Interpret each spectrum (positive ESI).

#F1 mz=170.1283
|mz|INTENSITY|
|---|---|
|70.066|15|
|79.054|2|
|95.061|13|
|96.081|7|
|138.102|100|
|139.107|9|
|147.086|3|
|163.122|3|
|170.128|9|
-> Likely formula C8H15N3O ([M+H]+, ion C8H16N3O+). Retention time: 0.7 min.
Fragment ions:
170.128: precursor
138.102: C7H12N3+ (CH4O lost)
96.081: C6H10N+ (C2H6N2O lost)
95.061: C5H7N2+ (C3H9NO lost)

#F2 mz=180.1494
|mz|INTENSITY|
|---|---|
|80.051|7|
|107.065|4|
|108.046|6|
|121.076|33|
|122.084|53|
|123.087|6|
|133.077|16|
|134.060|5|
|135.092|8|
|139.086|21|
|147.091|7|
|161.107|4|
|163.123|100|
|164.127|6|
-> Likely formula C10H17N3 ([M+H]+, ion C10H18N3+). Retention time: 0.8 min.
Fragment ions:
163.123: C10H15N2+ (NH3 lost)
135.092: C8H11N2+ (C2H7N lost)
121.076: C7H9N2+ (C3H9N lost)

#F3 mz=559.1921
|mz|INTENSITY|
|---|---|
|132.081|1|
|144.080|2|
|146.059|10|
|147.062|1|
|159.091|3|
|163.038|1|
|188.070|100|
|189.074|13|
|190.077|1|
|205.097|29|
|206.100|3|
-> Unassigned. Retention time: 0.9 min.

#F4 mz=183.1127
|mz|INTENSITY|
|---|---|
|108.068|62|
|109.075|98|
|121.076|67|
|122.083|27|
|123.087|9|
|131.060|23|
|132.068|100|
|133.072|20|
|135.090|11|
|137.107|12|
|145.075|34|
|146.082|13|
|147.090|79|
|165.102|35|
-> Likely formula C9H14N2O2 ([M+H]+, ion C9H15N2O2+). Likely class: Diazines. Retention time: 0.9 min.
Fragment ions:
165.102: C9H13N2O+ (H2O lost)
147.090: C9H11N2+ (2 H2O lost)
137.107: C8H13N2+ (CH2O2 lost)
135.090: C8H11N2+ (CH4O2 lost)
131.060: C8H7N2+ (CH8O2 lost)
121.076: C7H9N2+ (C2H6O2 lost)
109.075: C6H9N2+ (C3H6O2 lost)

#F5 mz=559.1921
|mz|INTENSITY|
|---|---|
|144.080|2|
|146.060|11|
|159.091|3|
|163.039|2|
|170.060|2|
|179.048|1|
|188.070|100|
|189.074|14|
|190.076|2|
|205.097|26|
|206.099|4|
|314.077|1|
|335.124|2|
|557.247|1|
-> Unassigned. Retention time: 0.9 min.

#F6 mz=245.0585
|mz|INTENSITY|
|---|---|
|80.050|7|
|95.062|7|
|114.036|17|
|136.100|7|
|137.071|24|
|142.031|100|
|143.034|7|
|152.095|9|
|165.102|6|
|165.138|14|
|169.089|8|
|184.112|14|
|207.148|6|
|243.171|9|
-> Likely formula C9H12N2O4S ([M+H]+, ion C9H13N2O4S+). Likely class: Carboxylic acids and derivatives. Retention time: 1.0 min.
Fragment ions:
165.102: C9H13N2O+ (SO3 lost)
142.031: C6H8NOS+ (C3H5NO3 lost)
137.071: C7H9N2O+ (C2H4O3S lost)
114.036: C5H8NS+ (C4H5NO4 lost)
80.050: C5H6N+ (C4H7NO4S lost)

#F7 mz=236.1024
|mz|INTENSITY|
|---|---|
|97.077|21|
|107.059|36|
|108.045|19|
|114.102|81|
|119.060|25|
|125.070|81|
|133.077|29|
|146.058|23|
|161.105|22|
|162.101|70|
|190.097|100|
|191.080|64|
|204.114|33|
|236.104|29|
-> Ion formula probably C11H14N3O3+. Retention time: 1.0 min.
Fragment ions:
236.104: precursor
191.080: C10H11N2O2+ (CH3NO lost)
190.097: C10H12N3O+ (CH2O2 lost)
162.101: C9H12N3+ (C2H2O3 lost)
146.058: C9H8NO+ (C2H6N2O2 lost)
125.070: C6H9N2O+ (C5H5NO2 lost)
119.060: C7H7N2+ (C4H7NO3 lost)
108.045: C6H6NO+ (C5H8N2O2 lost)
107.059: C6H7N2+ (C5H7NO3 lost)
97.077: C5H9N2+ (C6H5NO3 lost)

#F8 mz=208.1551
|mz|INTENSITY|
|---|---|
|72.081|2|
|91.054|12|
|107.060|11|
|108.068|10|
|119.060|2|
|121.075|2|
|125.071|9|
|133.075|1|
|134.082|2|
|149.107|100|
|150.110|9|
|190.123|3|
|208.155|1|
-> Likely formula C10H17N5 ([M+H]+, ion C10H18N5+). Retention time: 1.1 min.
Fragment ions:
208.155: precursor
149.107: C9H13N2+ (CH5N3 lost)
107.060: C6H7N2+ (C4H11N3 lost)
91.054: C7H7+ (C3H11N5 lost)

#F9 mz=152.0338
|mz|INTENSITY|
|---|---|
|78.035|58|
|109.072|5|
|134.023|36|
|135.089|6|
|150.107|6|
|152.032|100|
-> Likely formula C7H5NO3 ([M+H]+, ion C7H6NO3+). Retention time: 1.1 min.
Fragment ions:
152.032: precursor
134.023: C7H4NO2+ (H2O lost)
78.035: C5H4N+ (C2H2O3 lost)
Structure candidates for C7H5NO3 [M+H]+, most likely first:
35% 2-Nitrosobenzoic acid, O=Nc1ccccc1C(=O)O
6% 4-imino-3-oxocyclohexa-1,5-diene-1-carboxylic acid, N=C1C=CC(C(=O)O)=CC1=O
4% 2-(oxomethylidene)-1H-pyridine-4-carboxylic acid, O=C=C1C=C(C(=O)O)C=CN1
55% something else

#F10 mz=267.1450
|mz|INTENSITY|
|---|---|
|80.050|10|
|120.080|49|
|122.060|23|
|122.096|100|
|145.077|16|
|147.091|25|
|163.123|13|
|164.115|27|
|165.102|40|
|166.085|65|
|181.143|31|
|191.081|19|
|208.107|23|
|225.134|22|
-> Likely formula C12H18N4O3 ([M+H]+, ion C12H19N4O3+). Retention time: 1.1 min.
Fragment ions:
225.134: C10H17N4O2+ (C2H2O lost)
208.107: C10H14N3O2+ (C2H5NO lost)
191.081: C10H11N2O2+ (C2H8N2O lost)
181.143: C9H17N4+ (C3H2O3 lost)
166.085: C9H12NO2+ (C3H7N3O lost)
165.102: C9H13N2O+ (C3H6N2O2 lost)
163.123: C10H15N2+ (C2H4N2O3 lost)
147.091: C9H11N2+ (C3H8N2O3 lost)
145.077: C9H9N2+ (C3H10N2O3 lost)
122.096: C8H12N+ (C4H7N3O3 lost)
122.060: C7H8NO+ (C5H11N3O2 lost)
120.080: C8H10N+ (C4H9N3O3 lost)
80.050: C5H6N+ (C7H13N3O3 lost)

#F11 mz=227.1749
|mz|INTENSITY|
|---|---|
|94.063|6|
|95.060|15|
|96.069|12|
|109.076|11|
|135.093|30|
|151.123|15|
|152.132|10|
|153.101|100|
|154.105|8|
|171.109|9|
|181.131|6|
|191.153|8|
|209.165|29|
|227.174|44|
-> Likely formula C12H22N2O2 ([M+H]+, ion C12H23N2O2+). Retention time: 1.1 min.
Fragment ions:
227.174: precursor
209.165: C12H21N2O+ (H2O lost)
191.153: C12H19N2+ (2 H2O lost)
181.131: C10H17N2O+ (C2H6O lost)
153.101: C8H13N2O+ (C4H10O lost)
151.123: C9H15N2+ (C3H8O2 lost)
109.076: C6H9N2+ (C6H14O2 lost)
95.060: C5H7N2+ (C7H16O2 lost)

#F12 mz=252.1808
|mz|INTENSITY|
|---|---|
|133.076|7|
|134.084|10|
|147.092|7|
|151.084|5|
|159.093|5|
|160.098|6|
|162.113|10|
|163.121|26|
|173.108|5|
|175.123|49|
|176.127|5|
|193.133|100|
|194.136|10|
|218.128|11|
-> Likely formula C12H21N5O ([M+H]+, ion C12H22N5O+). Retention time: 1.2 min.
Fragment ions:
193.133: C11H17N2O+ (CH5N3 lost)
175.123: C11H15N2+ (CH7N3O lost)
173.108: C11H13N2+ (CH9N3O lost)
163.121: C10H15N2+ (C2H7N3O lost)
147.092: C9H11N2+ (C3H11N3O lost)
133.076: C8H9N2+ (C4H13N3O lost)

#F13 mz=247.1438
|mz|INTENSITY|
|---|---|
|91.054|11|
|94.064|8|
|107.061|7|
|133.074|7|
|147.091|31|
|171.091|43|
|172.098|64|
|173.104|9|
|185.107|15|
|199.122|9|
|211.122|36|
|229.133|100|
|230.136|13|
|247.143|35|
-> The ion is C14H19N2O2+. Retention time: 1.3 min.
Fragment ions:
247.143: precursor
229.133: C14H17N2O+ (H2O lost)
211.122: C14H15N2+ (2 H2O lost)
199.122: C13H15N2+ (CH4O2 lost)
185.107: C12H13N2+ (C2H6O2 lost)
171.091: C11H11N2+ (C3H8O2 lost)
147.091: C9H11N2+ (C5H8O2 lost)
133.074: C8H9N2+ (C6H10O2 lost)
107.061: C6H7N2+ (C8H12O2 lost)
94.064: C6H8N+ (C8H11NO2 lost)
91.054: C7H7+ (C7H12N2O2 lost)

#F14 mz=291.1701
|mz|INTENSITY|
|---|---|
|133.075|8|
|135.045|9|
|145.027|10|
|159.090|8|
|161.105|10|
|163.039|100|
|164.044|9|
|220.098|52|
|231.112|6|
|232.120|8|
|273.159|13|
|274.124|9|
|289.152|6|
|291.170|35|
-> Likely formula C16H22N2O3 ([M+H]+, ion C16H23N2O3+). Retention time: 1.3 min.
Fragment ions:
291.170: precursor
273.159: C16H21N2O2+ (H2O lost)
231.112: C13H15N2O2+ (C3H8O lost)
163.039: C9H7O3+ (C7H16N2 lost)
159.090: C10H11N2+ (C6H12O3 lost)
145.027: C9H5O2+ (C7H18N2O lost)
133.075: C8H9N2+ (C8H14O3 lost)

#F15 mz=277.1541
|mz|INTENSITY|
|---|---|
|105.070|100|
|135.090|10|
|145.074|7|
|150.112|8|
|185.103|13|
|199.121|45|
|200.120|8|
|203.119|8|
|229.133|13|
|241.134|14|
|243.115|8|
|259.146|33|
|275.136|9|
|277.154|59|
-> The ion is C15H21N2O3+. Retention time: 1.4 min.
Fragment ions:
277.154: precursor
241.134: C15H17N2O+ (2 H2O lost)
229.133: C14H17N2O+ (CH4O2 lost)
199.121: C13H15N2+ (C2H6O3 lost)
150.112: C6H16NO3+ (C9H5N lost)
145.074: C9H9N2+ (C6H12O3 lost)
135.090: C8H11N2+ (C7H10O3 lost)
105.070: C8H9+ (C7H12N2O3 lost)

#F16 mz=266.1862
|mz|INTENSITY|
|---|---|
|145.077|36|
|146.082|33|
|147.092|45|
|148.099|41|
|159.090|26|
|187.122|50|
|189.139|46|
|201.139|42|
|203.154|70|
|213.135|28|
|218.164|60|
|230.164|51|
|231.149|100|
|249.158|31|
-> Ion formula probably C14H24N3O2+. Retention time: 1.5 min.
Fragment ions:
249.158: C14H21N2O2+ (NH3 lost)
231.149: C14H19N2O+ (H2O + NH3 lost)
230.164: C14H20N3+ (2 H2O lost)
218.164: C13H20N3+ (CH4O2 lost)
203.154: C13H19N2+ (CH5NO2 lost)
201.139: C13H17N2+ (CH7NO2 lost)
189.139: C12H17N2+ (C2H7NO2 lost)
187.122: C12H15N2+ (C2H9NO2 lost)
147.092: C9H11N2+ (C5H13NO2 lost)
145.077: C9H9N2+ (C5H15NO2 lost)

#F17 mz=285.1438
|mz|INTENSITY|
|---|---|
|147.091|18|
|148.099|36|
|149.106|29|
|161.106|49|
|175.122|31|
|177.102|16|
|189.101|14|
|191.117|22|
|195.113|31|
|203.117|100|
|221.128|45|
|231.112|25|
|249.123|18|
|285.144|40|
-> Likely formula C13H20N2O5 ([M+H]+, ion C13H21N2O5+). Retention time: 1.6 min.
Fragment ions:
285.144: precursor
249.123: C13H17N2O3+ (2 H2O lost)
231.112: C13H15N2O2+ (3 H2O lost)
221.128: C12H17N2O2+ (CH2O2 + H2O lost)
203.117: C12H15N2O+ (CH6O4 lost)
195.113: C10H15N2O2+ (C3H6O3 lost)
191.117: C11H15N2O+ (C2H6O4 lost)
189.101: C11H13N2O+ (C2H8O4 lost)
177.102: C10H13N2O+ (C3H8O4 lost)
175.122: C11H15N2+ (C2H6O5 lost)
161.106: C10H13N2+ (C3H8O5 lost)
149.106: C9H13N2+ (C4H8O5 lost)
147.091: C9H11N2+ (C4H10O5 lost)

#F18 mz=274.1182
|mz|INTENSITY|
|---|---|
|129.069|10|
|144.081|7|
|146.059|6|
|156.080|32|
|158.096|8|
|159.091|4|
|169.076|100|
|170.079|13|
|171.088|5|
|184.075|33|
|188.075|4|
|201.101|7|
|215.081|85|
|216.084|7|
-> Formula only (level 4): C14H15N3O3, [M+H]+. Retention time: 1.7 min.
Fragment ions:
215.081: C12H11N2O2+ (C2H5NO lost)
201.101: C12H13N2O+ (C2H3NO2 lost)
184.075: C12H10NO+ (C2H6N2O2 lost)
169.076: C11H9N2+ (C3H7NO3 lost)
159.091: C10H11N2+ (C4H5NO3 lost)
158.096: C11H12N+ (C3H4N2O3 lost)
156.080: C11H10N+ (C3H6N2O3 lost)
146.059: C9H8NO+ (C5H8N2O2 lost)
144.081: C10H10N+ (C4H6N2O3 lost)
129.069: C10H9+ (C4H7N3O3 lost)

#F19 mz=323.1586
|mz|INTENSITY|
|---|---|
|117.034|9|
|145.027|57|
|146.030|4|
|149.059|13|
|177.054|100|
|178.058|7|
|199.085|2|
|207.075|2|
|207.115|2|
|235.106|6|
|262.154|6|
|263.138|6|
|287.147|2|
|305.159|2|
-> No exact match. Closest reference: Feruloylputrescine, COc1cc(C=CC(=O)NCCCCN)ccc1O ([M+H]+ 265.1547), shifted by +58.0055 (+C2H2O2). That gives C16H22N2O5 ([M+H]+). The scaffold is a hypothesis. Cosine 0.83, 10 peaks. Retention time: 2.4 min.
Fragment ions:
177.054: C10H9O3+ (C6H14N2O2 lost)
149.059: C9H9O2+ (C7H14N2O3 lost)
145.027: C9H5O2+ (C7H18N2O3 lost)
117.034: C8H5O+

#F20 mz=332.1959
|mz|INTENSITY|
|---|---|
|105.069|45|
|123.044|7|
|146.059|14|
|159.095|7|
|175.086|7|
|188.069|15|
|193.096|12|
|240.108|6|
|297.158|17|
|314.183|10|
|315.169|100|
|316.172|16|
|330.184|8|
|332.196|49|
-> The ion is C18H26N3O3+. Retention time: 2.4 min.
Fragment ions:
332.196: precursor
315.169: C18H23N2O3+ (NH3 lost)
314.183: C18H24N3O2+ (H2O lost)
297.158: C18H21N2O2+ (H2O + NH3 lost)
193.096: C10H13N2O2+ (C8H13NO lost)
188.069: C11H10NO2+ (C7H16N2O lost)
175.086: C10H11N2O+ (C8H15NO2 lost)
146.059: C9H8NO+ (C9H18N2O2 lost)
123.044: C7H7O2+
105.069: C8H9+

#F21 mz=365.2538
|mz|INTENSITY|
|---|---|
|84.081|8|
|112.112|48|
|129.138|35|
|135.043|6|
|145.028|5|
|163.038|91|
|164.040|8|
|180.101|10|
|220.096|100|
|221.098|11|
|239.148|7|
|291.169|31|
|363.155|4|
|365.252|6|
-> Likely formula C19H32N4O3 ([M+H]+, ion C19H33N4O3+). Retention time: 2.5 min.
Fragment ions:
365.252: precursor
291.169: C16H23N2O3+ (C3H10N2 lost)
239.148: C11H19N4O2+ (C8H14O lost)
220.096: C12H14NO3+ (C7H19N3 lost)
180.101: C10H14NO2+ (C9H19N3O lost)
163.038: C9H7O3+
145.028: C9H5O2+
135.043: C8H7O2+
129.138: C7H17N2+
112.112: C7H14N+
84.081: C5H10N+
Structure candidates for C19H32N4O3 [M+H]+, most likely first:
21% COC(=O)c1ccc(C(=O)NCCCNCCCCNCCCN)cc1
15% NCCCNCCCCNCCCNC(=O)C=Cc1ccc(O)c(O)c1 (in silico)
64% something else

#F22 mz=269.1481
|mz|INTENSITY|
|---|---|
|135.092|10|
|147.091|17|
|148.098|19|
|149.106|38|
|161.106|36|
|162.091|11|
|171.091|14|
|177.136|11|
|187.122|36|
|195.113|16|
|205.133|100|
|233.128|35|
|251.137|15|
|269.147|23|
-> Likely formula C13H20N2O4 ([M+H]+, ion C13H21N2O4+). Retention time: 2.5 min.
Fragment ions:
269.147: precursor
251.137: C13H19N2O3+ (H2O lost)
233.128: C13H17N2O2+ (2 H2O lost)
205.133: C12H17N2O+ (CH2O2 + H2O lost)
195.113: C10H15N2O2+ (C3H6O2 lost)
187.122: C12H15N2+ (CH6O4 lost)
171.091: C11H11N2+ (C2H10O4 lost)
162.091: C10H12NO+ (C3H9NO3 lost)
161.106: C10H13N2+ (C3H8O4 lost)
149.106: C9H13N2+ (C4H8O4 lost)
147.091: C9H11N2+ (C4H10O4 lost)
135.092: C8H11N2+ (C5H10O4 lost)

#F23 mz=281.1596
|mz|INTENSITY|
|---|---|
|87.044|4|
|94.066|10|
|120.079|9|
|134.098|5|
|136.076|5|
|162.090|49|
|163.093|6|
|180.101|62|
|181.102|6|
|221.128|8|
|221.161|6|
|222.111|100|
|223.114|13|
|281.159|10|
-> C13H21N4O3+ fits the precursor and fragments; [M+H]+ of C13H20N4O3. Structure not assigned. Retention time: 2.6 min.
Fragment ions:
281.159: precursor
222.111: C12H16NO3+ (CH5N3 lost)
221.128: C12H17N2O2+ (CH4N2O lost)
180.101: C10H14NO2+ (C3H7N3O lost)
162.090: C10H12NO+ (C3H9N3O2 lost)
136.076: C8H10NO+ (C5H11N3O2 lost)
120.079: C8H10N+ (C5H11N3O3 lost)
94.066: C6H8N+ (C7H13N3O3 lost)

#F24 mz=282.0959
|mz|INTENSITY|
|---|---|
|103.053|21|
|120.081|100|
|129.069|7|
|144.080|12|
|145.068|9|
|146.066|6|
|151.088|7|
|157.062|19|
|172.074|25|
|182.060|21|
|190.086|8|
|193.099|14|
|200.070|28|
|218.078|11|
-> Likely formula C13H15NO6 ([M+H]+, ion C13H16NO6+). Retention time: 2.9 min.
Fragment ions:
200.070: C12H10NO2+ (CH6O4 lost)
190.086: C11H12NO2+ (C2H4O4 lost)
182.060: C12H8NO+ (CH8O5 lost)
172.074: C11H10NO+ (C2H6O5 lost)
144.080: C10H10N+ (C3H6O6 lost)
129.069: C10H9+ (C3H7NO6 lost)
120.081: C8H10N+ (C5H6O6 lost)
103.053: C8H7+ (C5H9NO6 lost)
Structure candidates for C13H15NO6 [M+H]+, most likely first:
13% O=C(O)CC(O)C(=O)NC(Cc1ccccc1)C(=O)O (in silico)
7% O=C(CC(O)C(=O)O)NC(Cc1ccccc1)C(=O)O (in silico)
80% something else

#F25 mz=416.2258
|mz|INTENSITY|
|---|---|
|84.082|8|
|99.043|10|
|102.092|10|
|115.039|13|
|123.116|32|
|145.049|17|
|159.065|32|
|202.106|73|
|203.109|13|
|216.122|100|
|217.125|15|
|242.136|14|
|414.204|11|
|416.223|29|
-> Likely formula C20H33NO8 ([M+H]+, ion C20H34NO8+). Retention time: 2.9 min.
Fragment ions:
416.223: precursor
242.136: C12H20NO4+ (C8H14O4 lost)
216.122: C10H18NO4+
202.106: C9H16NO4+
159.065: C7H11O4+
145.049: C6H9O4+
123.116: C9H15+
115.039: C5H7O3+
102.092: C5H12NO+
99.043: C5H7O2+
Structure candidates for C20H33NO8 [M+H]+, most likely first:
17% COC(=O)CCC(=O)OCCN1C(C)(C)CC(OC(=O)CCC(=O)O)CC1(C)C (in silico)
83% something else

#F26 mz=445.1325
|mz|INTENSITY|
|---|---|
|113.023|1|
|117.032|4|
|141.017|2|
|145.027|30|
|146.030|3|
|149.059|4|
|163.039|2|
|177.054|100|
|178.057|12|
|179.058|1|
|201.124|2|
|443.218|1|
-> Likely formula C19H24O12 ([M+H]+, ion C19H25O12+). Likely class: Organooxygen compounds. Retention time: 3.0 min.
Fragment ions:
177.054: C10H9O3+
145.027: C9H5O2+
117.032: C8H5O+

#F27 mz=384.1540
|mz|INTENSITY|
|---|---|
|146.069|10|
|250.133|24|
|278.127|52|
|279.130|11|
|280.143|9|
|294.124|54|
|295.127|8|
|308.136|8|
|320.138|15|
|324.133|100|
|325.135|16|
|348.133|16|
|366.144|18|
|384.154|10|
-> Ion formula probably C20H22N3O5+. Retention time: 3.0 min.
Fragment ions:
384.154: precursor
366.144: C20H20N3O4+ (H2O lost)
348.133: C20H18N3O3+ (2 H2O lost)
324.133: C18H18N3O3+ (C2H4O2 lost)
320.138: C19H18N3O2+ (CH2O2 + H2O lost)
308.136: C18H18N3O2+ (C2H4O3 lost)
294.124: C17H16N3O2+ (C3H6O3 lost)
280.143: C17H18N3O+ (C3H4O4 lost)
278.127: C17H16N3O+ (C3H6O4 lost)
250.133: C16H16N3+ (C4H6O5 lost)

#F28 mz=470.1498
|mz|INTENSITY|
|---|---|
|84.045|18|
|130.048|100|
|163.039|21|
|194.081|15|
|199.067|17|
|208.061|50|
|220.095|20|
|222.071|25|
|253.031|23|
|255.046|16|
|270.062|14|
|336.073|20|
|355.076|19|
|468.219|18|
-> Unassigned. Retention time: 3.0 min.

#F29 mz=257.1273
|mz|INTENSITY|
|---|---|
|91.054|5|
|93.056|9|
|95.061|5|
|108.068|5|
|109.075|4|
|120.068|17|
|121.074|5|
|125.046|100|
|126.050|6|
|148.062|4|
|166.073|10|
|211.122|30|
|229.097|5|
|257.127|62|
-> The ion is C15H17N2O2+. Likely class: Carboxylic acids and derivatives. Retention time: 3.0 min.
Fragment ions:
257.127: precursor
229.097: C13H13N2O2+ (C2H4 lost)
211.122: C14H15N2+ (CH2O2 lost)
109.075: C6H9N2+ (C9H8O2 lost)
95.061: C5H7N2+ (C10H10O2 lost)
91.054: C7H7+ (C8H10N2O2 lost)

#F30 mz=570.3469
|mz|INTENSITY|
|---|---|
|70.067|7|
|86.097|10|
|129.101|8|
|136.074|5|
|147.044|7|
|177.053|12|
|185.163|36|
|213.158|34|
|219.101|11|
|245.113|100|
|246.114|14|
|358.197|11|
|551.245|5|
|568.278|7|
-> Likely formula C27H47N5O8 ([M+H]+, ion C27H48N5O8+). Likely class: Polypeptides. Retention time: 3.3 min.
Fragment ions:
358.197: C16H28N3O6+
245.113: C10H17N2O5+
219.101: C13H15O3+
213.158: C11H21N2O2+
177.053: C10H9O3+
147.044: C9H7O2+
136.074: C8H10NO+
129.101: C6H13N2O+
86.097: C5H12N+

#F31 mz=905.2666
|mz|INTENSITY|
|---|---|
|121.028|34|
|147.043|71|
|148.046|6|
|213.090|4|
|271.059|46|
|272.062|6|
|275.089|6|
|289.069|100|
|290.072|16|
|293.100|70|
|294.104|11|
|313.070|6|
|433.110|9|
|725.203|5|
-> Likely formula C42H48O22 ([M+H]+, ion C42H49O22+). Retention time: 3.4 min.
Fragment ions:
725.203: C36H37O16+ (C6H12O6 lost)
433.110: C21H21O10+
313.070: C17H13O6+
293.100: C15H17O6+
289.069: C15H13O6+
275.089: C15H15O5+
271.059: C15H11O5+
147.043: C9H7O2+
121.028: C7H5O2+
Structure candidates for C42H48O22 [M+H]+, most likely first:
13% CC1OC(OCC2OC(OC3=C(c4ccc(O)c(O)c4)OC4=CC(O)C=C(OC5OC(CO)C(O)C(O)C5O)C4=C3)C(O)C(O)C2O)C(O)C(O)C1OC(=O)C=Cc1ccc(O)cc1 (in silico)
87% something else

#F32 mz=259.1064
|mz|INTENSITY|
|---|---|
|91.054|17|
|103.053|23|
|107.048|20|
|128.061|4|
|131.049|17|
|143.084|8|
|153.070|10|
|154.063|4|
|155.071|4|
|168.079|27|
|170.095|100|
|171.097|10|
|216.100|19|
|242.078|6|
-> Likely formula C14H14N2O3 ([M+H]+, ion C14H15N2O3+). Retention time: 3.5 min.
Fragment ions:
242.078: C14H12NO3+ (NH3 lost)
216.100: C13H14NO2+ (HNCO lost)
170.095: C12H12N+ (C2H3NO3 lost)
168.079: C12H10N+ (C2H5NO3 lost)
153.070: C12H9+ (C2H6N2O3 lost)
143.084: C11H11+ (C3H4N2O3 lost)
131.049: C9H7O+ (C5H8N2O2 lost)
107.048: C7H7O+ (C7H8N2O2 lost)
103.053: C8H7+ (C6H8N2O3 lost)
91.054: C7H7+ (C7H8N2O3 lost)
Structure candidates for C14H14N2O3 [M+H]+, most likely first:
9% NC(=O)c1cccn1C(Cc1ccccc1)C(=O)O (in silico)
8% NC(=O)c1ccn(C(Cc2ccccc2)C(=O)O)c1 (in silico)
83% something else

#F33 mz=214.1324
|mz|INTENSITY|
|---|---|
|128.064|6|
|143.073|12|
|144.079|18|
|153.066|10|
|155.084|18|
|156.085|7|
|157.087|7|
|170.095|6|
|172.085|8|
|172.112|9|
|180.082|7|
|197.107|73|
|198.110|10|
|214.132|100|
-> Likely formula C13H15N3 ([M+H]+, ion C13H16N3+). Retention time: 3.6 min.
Fragment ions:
214.132: precursor
197.107: C13H13N2+ (NH3 lost)
172.112: C12H14N+ (CH2N2 lost)
172.085: C10H10N3+ (C3H6 lost)
170.095: C12H12N+ (CH4N2 lost)
155.084: C12H11+ (CH5N3 lost)
144.079: C10H10N+ (C3H6N2 lost)

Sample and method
Organism or sample type: Solanum tuberosum
Acquired on: maXis
Preparation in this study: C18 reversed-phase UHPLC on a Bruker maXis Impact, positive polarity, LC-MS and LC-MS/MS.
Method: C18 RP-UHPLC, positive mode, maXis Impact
Study: Food potato 2018
